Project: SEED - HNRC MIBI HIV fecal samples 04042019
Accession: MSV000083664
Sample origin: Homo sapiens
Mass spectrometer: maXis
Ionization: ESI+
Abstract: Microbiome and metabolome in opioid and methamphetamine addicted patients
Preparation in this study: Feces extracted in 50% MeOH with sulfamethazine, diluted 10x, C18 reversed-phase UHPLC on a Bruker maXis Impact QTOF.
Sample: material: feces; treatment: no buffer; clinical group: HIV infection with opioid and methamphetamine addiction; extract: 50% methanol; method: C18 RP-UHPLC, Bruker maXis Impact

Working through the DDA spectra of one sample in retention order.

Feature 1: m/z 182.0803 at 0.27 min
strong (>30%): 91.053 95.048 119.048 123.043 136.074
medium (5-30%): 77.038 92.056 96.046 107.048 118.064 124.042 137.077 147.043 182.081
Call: Level 2: Tyrosine | C9H11NO3 | [M+H]+ | NC(Cc1ccc(O)cc1)C(=O)O.
Assigned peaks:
  77.038: C6H5+ phenyl
  91.053: C7H7+ benzyl/tropylium
  95.048: C6H7O+ (piece *c1ccc(O)cc1)
  107.048: C7H7O+ hydroxybenzyl
  119.048: C8H7O+
  123.043: C7H7O2+
  136.074: C8H10NO+ tyrosine immonium
  182.081: precursor

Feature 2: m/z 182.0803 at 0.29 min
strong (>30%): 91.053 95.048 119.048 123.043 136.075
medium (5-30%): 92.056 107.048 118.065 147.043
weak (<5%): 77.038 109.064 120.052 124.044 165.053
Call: C9H11NO3, seen as [M+H]+. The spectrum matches Tyrosine, NC(Cc1ccc(O)cc1)C(=O)O (MSI level 2). A positional isomer or stereoisomer could give the same spectrum.
Assigned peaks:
  77.038: C6H5+ phenyl
  91.053: C7H7+ benzyl/tropylium
  95.048: C6H7O+ (piece *c1ccc(O)cc1)
  107.048: C7H7O+ hydroxybenzyl
  109.064: C7H9O+ (piece *Cc1ccc(O)cc1)
  119.048: C8H7O+
  123.043: C7H7O2+
  136.075: C8H10NO+ tyrosine immonium
  147.043: C9H7O2+
  165.053: C9H9O3+

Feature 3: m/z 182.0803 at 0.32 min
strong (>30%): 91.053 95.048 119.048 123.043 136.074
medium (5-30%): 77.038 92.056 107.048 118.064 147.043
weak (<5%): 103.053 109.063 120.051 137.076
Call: Putatively Tyrosine (C9H11NO3, [M+H]+): NC(Cc1ccc(O)cc1)C(=O)O.
Assigned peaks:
  77.038: C6H5+ phenyl
  91.053: C7H7+ benzyl/tropylium
  95.048: C6H7O+ (piece *c1ccc(O)cc1)
  103.053: C8H7+
  107.048: C7H7O+ hydroxybenzyl
  109.063: C7H9O+ (piece *Cc1ccc(O)cc1)
  118.064: C8H8N+
  119.048: C8H7O+
  123.043: C7H7O2+
  136.074: C8H10NO+ tyrosine immonium
  147.043: C9H7O2+

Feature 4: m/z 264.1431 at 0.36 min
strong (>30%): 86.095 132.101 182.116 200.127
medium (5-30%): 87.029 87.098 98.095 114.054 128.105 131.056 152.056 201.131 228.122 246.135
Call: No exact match. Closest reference: a known compound, CC(C)(C)C(N)C(=O)OCC(=O)C(O)C(O)C(O)CO ([M+H]+ 294.1547), shifted by -30.0106 (-CH2O). (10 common, 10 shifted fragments) Ion C11H22NO6+, neutral C11H21NO6. Treat the relationship as a lead only.
Assigned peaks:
  86.095: C5H12N+
  98.095: C6H12N+
  132.101: C6H14NO2+
  182.116: C10H16NO2+
  200.127: C10H18NO3+
  228.122: C11H18NO4+

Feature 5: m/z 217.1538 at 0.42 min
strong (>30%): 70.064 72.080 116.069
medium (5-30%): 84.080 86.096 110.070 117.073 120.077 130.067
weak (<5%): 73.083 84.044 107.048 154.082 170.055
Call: C10H21N2O3+; most likely C10H20N2O3 as [M+H]+. No structure assigned. (p = 0.95).
Chance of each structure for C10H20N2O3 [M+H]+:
  0.16 Valylvaline, CC(C)C(N)C(=O)NC(C(=O)O)C(C)C
  0.84 something else
Assigned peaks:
  70.064: C4H8N+
  72.080: C4H10N+
  84.044: C4H6NO+
  84.080: C5H10N+
  86.096: C5H12N+
  116.069: C5H10NO2+

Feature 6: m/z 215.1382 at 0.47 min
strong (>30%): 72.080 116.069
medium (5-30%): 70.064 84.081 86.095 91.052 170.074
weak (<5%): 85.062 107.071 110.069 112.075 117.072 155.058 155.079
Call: Level 3: C10H18N2O3 | [M+H]+ | Valylproline or isomer | CC(C)C(N)C(=O)N1CCCC1C(=O)O.
Assigned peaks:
  70.064: C4H8N+
  72.080: C4H10N+
  84.081: C5H10N+
  86.095: C5H12N+
  116.069: C5H10NO2+

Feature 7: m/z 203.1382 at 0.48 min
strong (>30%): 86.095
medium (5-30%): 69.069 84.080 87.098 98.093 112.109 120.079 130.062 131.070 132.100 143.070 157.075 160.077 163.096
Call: Composition C9H19N2O3+; not identified further. Class: Carboxylic acids and derivatives. (p = 0.97).
Chance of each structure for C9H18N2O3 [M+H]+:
  0.08 Leu-ala, CC(C)CC(N)C(=O)NC(C)C(=O)O
  0.08 Ala-Ile, CCC(C)C(NC(=O)C(C)N)C(=O)O
  0.05 H-Beta-Ala-Leu-OH, CC(C)CC(NC(=O)CCN)C(=O)O
  0.79 something else
Assigned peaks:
  69.069: C5H9+
  84.080: C5H10N+
  86.095: C5H12N+
  131.070: C6H11O3+
  143.070: C7H11O3+

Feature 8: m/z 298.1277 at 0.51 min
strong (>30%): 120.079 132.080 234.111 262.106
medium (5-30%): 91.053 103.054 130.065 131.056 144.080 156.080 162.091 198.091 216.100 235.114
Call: C14H20NO6+; most likely C14H19NO6 as [M+H]+. No structure assigned. (p = 0.99).
Chance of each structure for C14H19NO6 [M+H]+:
  0.28 O=C(O)C(Cc1ccccc1)NCC1(O)OCC(O)C1O
  0.05 O=CC(NC(Cc1ccccc1)C(=O)O)C(O)C(O)CO (in silico)
  0.03 O=C(O)C(Cc1ccccc1)N=CC(O)C(O)C(O)CO (in silico)
  0.64 something else
Assigned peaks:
  91.053: C7H7+
  103.054: C8H7+
  120.079: C8H10N+
  130.065: C9H8N+
  132.080: C9H10N+
  144.080: C10H10N+
  156.080: C11H10N+
  162.091: C10H12NO+
  198.091: C13H12NO+
  216.100: C13H14NO2+
  234.111: C13H16NO3+
  262.106: C14H16NO4+

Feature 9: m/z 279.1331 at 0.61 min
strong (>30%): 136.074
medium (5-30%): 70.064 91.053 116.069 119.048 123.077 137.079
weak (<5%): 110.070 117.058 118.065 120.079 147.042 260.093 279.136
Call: Tentative: tyrosyl-proline (C14H18N2O4, [M+H]+), c1(O)ccc(CC(N)C(=O)N2CCCC2C(=O)O)cc1, or a close isomer.
Assigned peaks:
  70.064: C4H8N+
  91.053: C7H7+
  116.069: C5H10NO2+
  118.065: C8H8N+
  119.048: C8H7O+
  136.074: C8H10NO+
  147.042: C9H7O2+

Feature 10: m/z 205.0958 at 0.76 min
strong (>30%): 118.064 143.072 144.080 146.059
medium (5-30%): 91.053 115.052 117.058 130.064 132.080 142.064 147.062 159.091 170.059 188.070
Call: Neutral formula C11H12N2O2 ([M+H]+); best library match Tryptophan, SMILES NC(Cc1c[nH]c2ccccc12)C(=O)O.
Assigned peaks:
  91.053: C7H7+
  115.052: C9H7+
  118.064: C8H8N+ (piece *c1c[nH]c2ccccc12)
  130.064: C9H8N+ indolylmethyl (quinolinium)
  132.080: C9H10N+ (piece *Cc1c[nH]c2ccccc12)
  142.064: C10H8N+
  143.072: C10H9N+•
  144.080: C10H10N+
  146.059: C9H8NO+
  159.091: C10H11N2+ tryptophan immonium
  170.059: C11H8NO+
  188.070: C11H10NO2+

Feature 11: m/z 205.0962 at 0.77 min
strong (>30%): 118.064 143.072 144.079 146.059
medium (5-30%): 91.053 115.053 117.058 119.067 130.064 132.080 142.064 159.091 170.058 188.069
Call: Tryptophan, C11H12N2O2, [M+H]+, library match (level 2). SMILES NC(Cc1c[nH]c2ccccc12)C(=O)O.
Assigned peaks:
  91.053: C7H7+
  115.053: C9H7+
  118.064: C8H8N+ (piece *c1c[nH]c2ccccc12)
  130.064: C9H8N+ indolylmethyl (quinolinium)
  132.080: C9H10N+ (piece *Cc1c[nH]c2ccccc12)
  142.064: C10H8N+
  143.072: C10H9N+•
  144.079: C10H10N+
  146.059: C9H8NO+
  159.091: C10H11N2+ tryptophan immonium
  170.058: C11H8NO+
  188.069: C11H10NO2+

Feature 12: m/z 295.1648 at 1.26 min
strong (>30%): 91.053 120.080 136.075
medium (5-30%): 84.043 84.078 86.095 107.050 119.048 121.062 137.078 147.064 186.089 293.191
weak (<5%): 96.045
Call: [M+H]+ of C15H22N2O4. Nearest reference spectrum H-Tyr-Leu-OH, CC(C)CC(NC(=O)C(N)Cc1ccc(O)cc1)C(=O)O; the fit is partial, so an isomer is as likely. The isomer H-Tyr-Ile-OH (CCC(C)C(NC(=O)C(N)Cc1ccc(O)cc1)C(=O)O) fits about as well.
Assigned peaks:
  84.043: C4H6NO+
  86.095: C5H12N+
  91.053: C7H7+
  119.048: C8H7O+
  120.080: C8H10N+
  136.075: C8H10NO+
